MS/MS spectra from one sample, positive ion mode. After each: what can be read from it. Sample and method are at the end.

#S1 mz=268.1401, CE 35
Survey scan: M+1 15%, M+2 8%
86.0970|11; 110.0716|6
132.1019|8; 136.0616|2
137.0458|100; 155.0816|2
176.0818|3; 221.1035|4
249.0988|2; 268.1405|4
Tentative composition C11H18N5O3+. Retention time: 5.6 min.

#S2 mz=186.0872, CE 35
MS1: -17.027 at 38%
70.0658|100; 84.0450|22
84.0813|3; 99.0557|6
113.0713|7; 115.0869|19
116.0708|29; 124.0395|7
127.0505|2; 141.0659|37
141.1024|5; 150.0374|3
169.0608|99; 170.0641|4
Composition C7H12N3O3+; not identified further. Retention time: 5.5 min.

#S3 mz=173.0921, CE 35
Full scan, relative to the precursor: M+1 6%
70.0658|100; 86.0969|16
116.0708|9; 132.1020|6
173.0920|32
[M+H]+ of C7H12N2O3: Glycyl-L-proline, NCC(=O)N1CCCC1C(=O)O, or an isomer much like it. Likely class: Carboxylic acids and derivatives. Retention time: 5.6 min.
Chance of each structure for C7H12N2O3 [M+H]+: Glycyl-L-proline, NCC(=O)N1CCCC1C(=O)O 0.92; something else 0.08

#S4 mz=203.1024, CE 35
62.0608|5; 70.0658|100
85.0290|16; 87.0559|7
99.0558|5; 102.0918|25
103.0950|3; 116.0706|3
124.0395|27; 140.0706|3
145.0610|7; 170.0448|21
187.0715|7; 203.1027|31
Composition C8H15N2O4+; not identified further. Likely class: Carboxylic acids and derivatives. Retention time: 5.6 min.

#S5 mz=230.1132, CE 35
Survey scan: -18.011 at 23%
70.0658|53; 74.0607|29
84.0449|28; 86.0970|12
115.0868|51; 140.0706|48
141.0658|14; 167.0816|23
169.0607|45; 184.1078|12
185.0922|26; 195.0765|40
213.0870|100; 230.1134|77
Composition C9H16N3O4+; not identified further. Retention time: 5.6 min.

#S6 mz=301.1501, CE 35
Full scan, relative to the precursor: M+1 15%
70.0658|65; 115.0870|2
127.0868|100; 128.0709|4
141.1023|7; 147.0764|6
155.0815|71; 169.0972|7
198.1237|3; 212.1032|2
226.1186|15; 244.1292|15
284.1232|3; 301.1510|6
C12H21N4O5+; most likely C12H20N4O5 as [M+H]+. No structure assigned. Likely class: Polypeptides. Retention time: 5.6 min.
Chance of each structure for C12H20N4O5 [M+H]+: Gly-Pro-Gln, NCC(=O)N1CCCC1C(=O)NC(CCC(N)=O)C(=O)O 0.30; something else 0.70

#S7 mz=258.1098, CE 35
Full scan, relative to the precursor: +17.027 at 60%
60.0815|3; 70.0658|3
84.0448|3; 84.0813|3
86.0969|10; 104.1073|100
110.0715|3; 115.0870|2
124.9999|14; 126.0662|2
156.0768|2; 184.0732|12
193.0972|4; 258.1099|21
Putatively Glycero-3-phosphocholine (C8H21NO6P, [M]+): OC(CO)COP(=O)(O)OCC[N+](C)(C)C. Compound class: Lipids and lipid-like molecules / Glycerophospholipids. Retention time: 5.6 min.

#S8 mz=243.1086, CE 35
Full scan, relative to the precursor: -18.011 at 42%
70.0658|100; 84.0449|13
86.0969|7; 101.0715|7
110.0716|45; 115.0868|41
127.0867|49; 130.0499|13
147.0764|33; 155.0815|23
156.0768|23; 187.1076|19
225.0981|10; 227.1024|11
Composition C9H15N4O4+; not identified further. Likely class: Carboxylic acids and derivatives. Retention time: 5.6 min.

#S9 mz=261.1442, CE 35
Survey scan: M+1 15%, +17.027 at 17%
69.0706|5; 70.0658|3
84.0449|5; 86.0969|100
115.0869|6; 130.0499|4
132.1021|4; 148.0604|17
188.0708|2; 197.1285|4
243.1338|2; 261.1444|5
[M+H]+ of C11H20N2O5. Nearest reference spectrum Leu-Glu, CC(C)CC(N)C(=O)NC(CCC(=O)O)C(=O)O; the fit is partial, so an isomer is as likely. Ambiguous: Isoleucylglutamate (CCC(C)C(N)C(=O)NC(CCC(=O)O)C(=O)O) fits too. Belongs to Organic acids and derivatives > Carboxylic acids and derivatives. Retention time: 5.6 min.

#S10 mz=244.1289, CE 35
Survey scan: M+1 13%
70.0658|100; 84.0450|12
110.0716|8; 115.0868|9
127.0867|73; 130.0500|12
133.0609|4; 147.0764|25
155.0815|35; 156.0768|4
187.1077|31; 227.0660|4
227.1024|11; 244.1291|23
C10H18N3O4+; most likely C10H17N3O4 as [M+H]+. No structure assigned. Retention time: 5.5 min.

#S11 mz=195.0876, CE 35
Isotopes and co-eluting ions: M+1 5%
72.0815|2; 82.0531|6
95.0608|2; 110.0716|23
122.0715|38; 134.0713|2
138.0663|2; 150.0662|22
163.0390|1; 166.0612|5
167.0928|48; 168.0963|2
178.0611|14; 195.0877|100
Composition C8H11N4O2+; not identified further. Likely class: Carboxylic acids and derivatives. Retention time: 5.7 min.

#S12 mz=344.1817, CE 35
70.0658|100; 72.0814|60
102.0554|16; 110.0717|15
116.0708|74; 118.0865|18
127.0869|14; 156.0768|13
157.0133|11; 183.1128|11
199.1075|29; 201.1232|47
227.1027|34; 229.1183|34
C15H26N3O6+; most likely C15H25N3O6 as [M+H]+. No structure assigned. Likely class: Carboxylic acids and derivatives. Retention time: 5.6 min.
Chance of each structure for C15H25N3O6 [M+H]+: Val-Glu-Pro, CC(C)C(N)C(=O)NC(CCC(=O)O)C(=O)N1CCCC1C(=O)O 0.27; Glu-Val-Pro, CC(C)C(NC(=O)C(N)CCC(=O)O)C(=O)N1CCCC1C(=O)O 0.11; something else 0.62

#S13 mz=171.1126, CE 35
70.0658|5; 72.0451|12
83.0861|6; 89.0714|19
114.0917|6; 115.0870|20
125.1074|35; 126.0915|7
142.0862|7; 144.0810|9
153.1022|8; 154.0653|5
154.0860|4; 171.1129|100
Composition C8H15N2O2+; not identified further. Retention time: 5.6 min.

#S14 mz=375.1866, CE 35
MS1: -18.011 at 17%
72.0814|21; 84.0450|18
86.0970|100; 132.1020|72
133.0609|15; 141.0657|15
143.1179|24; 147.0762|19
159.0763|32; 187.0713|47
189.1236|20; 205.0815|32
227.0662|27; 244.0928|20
C15H27N4O7+; most likely C15H26N4O7 as [M+H]+. No structure assigned. Retention time: 5.6 min.

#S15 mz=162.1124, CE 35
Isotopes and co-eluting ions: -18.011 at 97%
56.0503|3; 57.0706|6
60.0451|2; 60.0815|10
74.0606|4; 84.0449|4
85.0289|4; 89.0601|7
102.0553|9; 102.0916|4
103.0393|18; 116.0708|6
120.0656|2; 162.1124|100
Composition C7H16NO3+; not identified further. Likely class: Organonitrogen compounds. Retention time: 5.6 min.

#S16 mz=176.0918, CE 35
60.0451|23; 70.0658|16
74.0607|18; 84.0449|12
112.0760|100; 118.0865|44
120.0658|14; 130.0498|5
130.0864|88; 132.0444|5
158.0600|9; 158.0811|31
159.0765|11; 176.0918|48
C7H14NO4+; most likely C7H13NO4 as [M+H]+. No structure assigned. Likely class: Carboxylic acids and derivatives. Retention time: 5.6 min.

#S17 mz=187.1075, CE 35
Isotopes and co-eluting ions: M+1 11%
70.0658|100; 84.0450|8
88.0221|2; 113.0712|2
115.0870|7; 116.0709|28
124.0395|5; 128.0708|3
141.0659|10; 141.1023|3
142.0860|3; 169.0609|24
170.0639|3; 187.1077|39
Composition C8H15N2O3+; not identified further. Likely class: Carboxylic acids and derivatives. Possibly formed in the source. Retention time: 5.5 min.

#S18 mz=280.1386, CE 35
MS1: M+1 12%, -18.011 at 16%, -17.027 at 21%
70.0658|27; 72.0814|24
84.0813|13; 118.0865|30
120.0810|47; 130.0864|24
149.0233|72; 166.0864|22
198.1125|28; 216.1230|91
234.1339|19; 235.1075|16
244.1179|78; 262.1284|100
C11H22NO7+; most likely C11H21NO7 as [M+H]+. No structure assigned. Likely class: Carboxylic acids and derivatives. Retention time: 5.5 min.

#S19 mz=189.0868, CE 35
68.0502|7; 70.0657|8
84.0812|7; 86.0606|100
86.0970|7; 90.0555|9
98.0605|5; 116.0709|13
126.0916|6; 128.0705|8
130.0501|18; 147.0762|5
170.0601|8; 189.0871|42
C7H13N2O4+; most likely C7H12N2O4 as [M+H]+. No structure assigned. Likely class: Carboxylic acids and derivatives. Retention time: 5.7 min.
Chance of each structure for C7H12N2O4 [M+H]+: O=C(O)CNC(=O)C1CC(O)CN1 0.26; something else 0.74

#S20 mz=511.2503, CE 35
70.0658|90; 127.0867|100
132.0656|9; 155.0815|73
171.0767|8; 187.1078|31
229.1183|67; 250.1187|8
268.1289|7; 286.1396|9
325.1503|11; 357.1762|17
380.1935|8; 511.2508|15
C22H35N6O8+; most likely C22H34N6O8 as [M+H]+. No structure assigned. Likely class: Polypeptides. Retention time: 5.5 min.
Chance of each structure for C22H34N6O8 [M+H]+: CC(NC(=O)C1CCCN1C(=O)CN)C(=O)NCC(=O)N1CCCC1C(=O)N1CC(O)CC1C(=O)O (in silico) 0.11; something else 0.89

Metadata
Source: Bacteroides thetaiotaomicron
MS platform: Thermo Q-Exactive HF
Study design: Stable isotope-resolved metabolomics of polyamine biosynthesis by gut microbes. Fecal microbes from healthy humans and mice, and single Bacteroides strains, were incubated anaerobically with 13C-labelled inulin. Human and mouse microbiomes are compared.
Treatment: 13C-labelled inulin tracer
Strain: ATCC 29148
Material: microbial cells
Method: HILIC-HRMS
Time: 24 h
Data set: Investigation of polyamine biosynthesis and metabolism in gut microbiome by stale isotope resolved metabolomics
